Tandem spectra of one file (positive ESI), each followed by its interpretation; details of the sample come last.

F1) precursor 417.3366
69.0707,16[C5H9+] 81.0706,10[C6H9+] 105.0704,16[C8H9+] 107.0860,11[C8H11+] 147.1170,14[C11H15+] 159.1171,11[C12H15+] 161.1326,78[C12H17+] 255.2110,31[C19H27+] 273.2214,100[C19H29O+] 417.3364,52[C27H45O3+ (precursor)]
Assignment: Tigogenin, C27H44O3, [M+H]+, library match (level 2). SMILES CC1CCC2(OC1)OC1CC3C4CCC5CC(O)CCC5(C)C4CCC3(C)C1C2C. CE 27.5.

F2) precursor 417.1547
117.0703,7[C9H9+] 123.0444,7[C7H7O2+] 145.0650,8[C10H9O+] 167.0705,100[C9H11O3+] 173.0600,16[C11H9O2+] 181.0497,41[C9H9O4+] 191.0703,15[C11H11O3+] 233.0810,8[C13H13O4+] 387.1439,15[C21H23O7+ (CH2O lost)] 417.1546,39[C22H25O8+ (precursor)]
Assignment: Composition C22H25O8+; not identified further. CE 27.5.
Ranked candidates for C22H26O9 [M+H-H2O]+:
Ciwujiatone, COc1cc(C(=O)C2COC(c3cc(OC)c(O)c(OC)c3)C2CO)cc(OC)c1O 0.34
other 0.66

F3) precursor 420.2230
67.0551,4 79.0550,6[C6H7+] 81.0706,100[C6H9+] 85.0291,6[C4H5O2+] 95.0861,15[C7H11+] 97.0289,5[C5H5O2+] 105.0187,6[C3H5O4+] 127.0392,7[C6H7O3+] 137.1326,21[C10H17+] 145.0496,5[C6H9O4+]
Assignment: C19H34NO9+; most likely C19H30O9 as [M+NH4]+. No structure assigned. CE 27.5.
Ranked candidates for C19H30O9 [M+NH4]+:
C=CC(C)(CCC=C(C)C)OC1OC(COC(=O)CC(=O)O)C(O)C(O)C1O 0.44
CC(C)=CCCC(C)=CCOC1OC(COC(=O)CC(=O)O)C(O)C(O)C1O 0.33
other 0.23

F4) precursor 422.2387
91.0548,47[C7H7+] 93.0704,48[C7H9+] 95.0861,47[C7H11+] 105.0705,45[C8H9+] 107.0859,45[C8H11+] 119.0859,35[C9H11+] 147.1169,46[C11H15+] 189.1275,34[C13H17O+] 207.1380,100[C13H19O2+] 225.1488,63[C13H21O3+]
Assignment: Ion formula probably C19H36NO9+. CE 27.5.
Ranked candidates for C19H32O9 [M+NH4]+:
Breyniaionoside A, CC1CC(=O)CC(C)(C)C1(O)C=CC(CO)OC1OC(CO)C(O)C(O)C1O 0.20
CC1=CCC2(O)C(C)(CC(O)C(OC3OC(CO)C(O)C(O)C3O)C2(C)C)O1 0.12
CC(CCC1(O)C2(C)COC1(C)CC(=O)C2)OC1OC(CO)C(O)C(O)C1O 0.06
other 0.62

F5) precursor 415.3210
81.0706,9[C6H9+] 105.0703,7[C8H9+] 107.0861,9[C8H11+] 119.0860,8[C9H11+] 121.1015,10[C9H13+] 159.1170,8[C12H15+] 215.1797,35[C16H23+] 271.2061,7[C19H27O+] 397.3110,8[C27H41O2+ (H2O lost)] 415.3211,100[C27H43O3+ (precursor)]
Assignment: Composition C27H43O3+; not identified further. CE 27.5.
Ranked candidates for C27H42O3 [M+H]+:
CC1COC23OC4CC5C6CCC7CC(O)CCC7(C)C6CCC5(C)C4C2(C)C3C1 0.11
C=C1C2C(CC3C4CCC5CC(O)CCC5(C)C4CCC32C)OC12CCC(C)CO2 0.08
Pseudodiosgenin, CC1=C(CCC(C)CO)OC2CC3C4CC=C5CC(O)CCC5(C)C4CCC3(C)C12 0.04
other 0.77

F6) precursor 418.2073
103.0547,5[C8H7+] 120.0811,100 166.0865,55[C9H12NO2+]
Assignment: Precursor ion composition C19H32NO9+; no structure assigned. CE 27.5.

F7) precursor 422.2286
56.0504,3 74.0608,9[C3H8NO+] 86.0971,100[C5H12N+] 120.0811,11[C8H10N+] 126.0552,5[C6H8NO2+] 166.0864,6[C9H12NO2+] 239.1392,13[C12H19N2O3+] 279.1705,10[C15H23N2O3+]
Assignment: C21H32N3O6+; most likely C21H31N3O6 as [M+H]+. No structure assigned. CE 27.5.
Ranked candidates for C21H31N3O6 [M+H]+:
CC(=O)NC(C(=O)NC(CC(C)C)C(=O)NC(Cc1ccccc1)C(=O)O)C(C)O (in silico) 0.21
other 0.79

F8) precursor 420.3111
67.0551,8[C5H7+] 70.0660,54[C4H8N+] 79.0549,7[C6H7+] 86.0607,10[C4H8NO+] 93.0705,9[C7H9+] 114.0554,25[C5H8NO2+] 114.0917,30[C6H12NO+] 142.0864,62[C7H12NO2+] 160.0970,88[C7H14NO3+] 420.3111,100[C25H42NO4+ (precursor)]
Assignment: C25H42NO4+; most likely C25H41NO4 as [M+H]+. No structure assigned. Likely class: Carboxylic acids and derivatives. CE 27.5.

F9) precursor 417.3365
67.0551,15[C5H7+] 81.0706,27[C6H9+] 107.0860,12[C8H11+] 109.1016,30[C8H13+] 123.1171,13[C9H15+] 125.0964,16 127.1119,15[C8H15O+] 215.1797,58[C16H23+] 399.3265,14[C27H43O2+ (H2O lost)] 417.3365,100[C27H45O3+ (precursor)]
Assignment: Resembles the [M+H-H2O]+ spectrum of Panaxatriol (CC1(C)CCCC(C)(C2CCC3(C)C2C(O)CC2C4(C)CCC(O)C(C)(C)C4C(O)CC23C)O1, m/z 459.3833); the precursor differs by -C3H6. 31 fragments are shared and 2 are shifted. That gives C27H45O3+. The link is tentative. CE 27.5.

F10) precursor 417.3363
67.0550,15[C5H7+] 81.0705,30[C6H9+] 107.0859,14[C8H11+] 109.1015,31[C8H13+] 123.1170,15[C9H15+] 125.0963,16 127.1120,15[C8H15O+] 215.1795,65[C16H23+] 399.3260,14[C27H43O2+ (H2O lost)] 417.3362,100[C27H45O3+ (precursor)]
Assignment: Level 3: related to the [M+H-H2O]+ ion of Panaxatriol, CC1(C)CCCC(C)(C2CCC3(C)C2C(O)CC2C4(C)CCC(O)C(C)(C)C4C(O)CC23C)O1, with -C3H6 (-42.0470 Da). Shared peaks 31, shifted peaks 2. Ion formula C27H45O3+. The formula is firmer than the structure. CE 27.5.

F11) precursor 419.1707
91.0549,20[C7H7+] 163.0389,22[C9H7O3+] 167.0706,63[C9H11O3+] 173.0235,47 215.0704,48[C13H11O3+] 269.0809,19[C16H13O4+] 315.0868,72[C17H15O6+] 330.1102,100[C18H18O6+•] 383.1495,19[C22H23O6+ (2 H2O lost)] 401.1610,23[C22H25O7+ (H2O lost)]
Assignment: Formula C22H26O8 ([M+H]+), rings plus double bonds: 10. No structure assigned. CE 27.5.

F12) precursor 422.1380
213.1025,18[C13H13N2O+] 241.0972,50[C14H13N2O2+] 243.1135,28[C14H15N2O2+] 258.1240,18[C14H16N3O2+] 259.1079,42[C14H15N2O3+] 285.1232,21[C16H17N2O3+] 301.1183,50[C16H17N2O4+] 317.1370,34[C16H19N3O4+•] 404.1274,33[C19H22N3O5S+ (H2O lost)] 422.1383,100[C19H24N3O6S+ (precursor)]
Assignment: Composition C19H24N3O6S+; not identified further. CE 27.5.

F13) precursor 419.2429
67.0551,46[C5H7+] 79.0550,37[C6H7+] 81.0342,84[C5H5O+] 81.0707,31[C6H9+] 91.0549,41[C7H7+] 93.0706,34[C7H9+] 135.1169,27[C10H15+] 165.0910,26[C10H13O2+] 327.1957,35[C21H27O3+ (C3H8O3 lost)] 419.2428,100[C24H35O6+ (precursor)]
Assignment: Composition C24H35O6+; not identified further. CE 27.5.

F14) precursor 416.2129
69.0344,15[C4H5O+] 72.0816,20 85.0291,100[C4H5O2+] 86.0971,42 97.0290,23[C5H5O2+] 127.0393,23[C6H7O3+] 145.0497,59[C6H9O4+] 163.0602,22[C6H11O5+] 195.0115,11 246.1451,10
Assignment: Composition C16H34NO11+; not identified further. CE 27.5.

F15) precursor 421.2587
67.0551,62[C5H7+] 79.0551,37[C6H7+] 81.0706,35[C6H9+] 91.0549,47[C7H7+] 93.0706,35[C7H9+] 95.0498,57[C6H7O+] 105.0704,32[C8H9+] 329.2113,81[C21H29O3+ (C3H8O3 lost)] 403.2484,62[C24H35O5+ (H2O lost)] 421.2593,100[C24H37O6+ (precursor)]
Assignment: Composition C24H37O6+; not identified further. CE 27.5.

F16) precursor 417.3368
81.0706,31[C6H9+] 107.0860,20[C8H11+] 109.1016,31[C8H13+] 125.0964,74[C8H13O+] 161.1326,35[C12H17+] 215.1797,55[C16H23+] 255.2110,19[C19H27+] 273.2215,82[C19H29O+] 399.3257,17[C27H43O2+ (H2O lost)] 417.3365,100[C27H45O3+ (precursor)]
Assignment: C27H45O3+; most likely C27H44O3 as [M+H]+. No structure assigned. CE 27.5.

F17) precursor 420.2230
73.0292,24[C3H5O2+] 81.0342,48[C5H5O+] 85.0291,29[C4H5O2+] 91.0548,59[C7H7+] 97.0290,25[C5H5O2+] 121.0651,100[C8H9O+] 179.1067,59[C11H15O2+] 205.1227,30[C13H17O2+] 223.1330,87[C13H19O3+] 241.1436,33[C13H21O4+]
Assignment: Composition C19H34NO9+; not identified further. CE 27.5.

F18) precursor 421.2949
57.0708,35[C4H9+] 81.0706,24[C6H9+] 85.0655,16[C5H9O+] 95.0861,15[C7H11+] 107.0860,15[C8H11+] 109.0652,16[C7H9O+] 137.0598,21[C8H9O2+] 347.2583,100[C22H35O3+ (C3H6O2 lost)] 365.2687,20[C22H37O4+ (C3H4O lost)] 421.2957,79[C25H41O5+ (precursor)]
Assignment: Composition C25H41O5+; not identified further. CE 27.5.

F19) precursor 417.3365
69.0707,20[C5H9+] 105.0704,14[C8H9+] 107.0860,9[C8H11+] 125.0964,14[C8H13O+] 147.1170,12[C11H15+] 159.1170,10[C12H15+] 161.1327,74[C12H17+] 255.2112,29[C19H27+] 273.2214,100[C19H29O+] 417.3365,32[C27H45O3+ (precursor)]
Assignment: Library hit: Tigogenin; C27H44O3; [M+H]+; CC1CCC2(OC1)OC1CC3C4CCC5CC(O)CCC5(C)C4CCC3(C)C1C2C. CE 27.5.

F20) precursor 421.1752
55.0552,8[C4H7+] 68.0502,9[C4H6N+] 72.0816,100[C4H10N+] 113.0714,62[C5H9N2O+] 123.0443,9[C7H7O2+] 123.0554,9[C6H7N2O+] 161.0746,16[C6H13N2OS+] 179.0341,88[C9H7O4+] 189.0693,33[C7H13N2O2S+] 233.1133,33[C9H17N2O5+]
Assignment: C16H29N4O7S+; most likely C16H28N4O7S as [M+H]+. No structure assigned. CE 27.5.
Ranked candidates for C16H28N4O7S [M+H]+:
CSCCC(NC(=O)CN)C(=O)NC(C(=O)NC(CC(=O)O)C(=O)O)C(C)C (in silico) 0.16
other 0.84

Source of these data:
Study organism: Solanum nigrum
Acquired on: Q Exactive
Title: Reference metabolome of Solanum nigrum, several tissues, redundant spectra removed
